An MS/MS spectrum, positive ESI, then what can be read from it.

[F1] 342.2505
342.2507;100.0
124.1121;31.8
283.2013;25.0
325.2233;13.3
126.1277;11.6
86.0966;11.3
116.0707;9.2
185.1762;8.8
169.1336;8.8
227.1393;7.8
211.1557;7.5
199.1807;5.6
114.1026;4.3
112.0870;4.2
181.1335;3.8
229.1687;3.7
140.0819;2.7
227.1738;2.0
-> Likely formula C16H31N5O3 ([M+H]+, ion C16H32N5O3+). Elutes at 2.1 min.
Peaks:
  342.2507 precursor
  325.2233 C16H29N4O3+
  283.2013 C15H27N2O3+
  229.1687 C15H21N2+
  227.1393 C11H19N2O3+
  211.1557 C10H19N4O+
  199.1807 C11H23N2O+
  185.1762 C9H21N4+
  181.1335 C10H17N2O+
  169.1336 C9H17N2O+
  140.0819 C6H10N3O+
  126.1277 C8H16N+
  124.1121 C8H14N+
  116.0707 C5H10NO2+
  114.1026 C5H12N3+
  112.0870 C5H10N3+
  86.0966 C5H12N+

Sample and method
Species: Amycolatopsis
Mass spectrometer: Q-Exactive
Preparation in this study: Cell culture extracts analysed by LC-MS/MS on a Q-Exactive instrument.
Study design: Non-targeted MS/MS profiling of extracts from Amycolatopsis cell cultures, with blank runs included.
Method: Q-Exactive LC-MS/MS
Material: cell culture extract
Dataset: Amycolatopsis Extracts
Tags: Amycolatopsis, LC-MS/MS, extracts
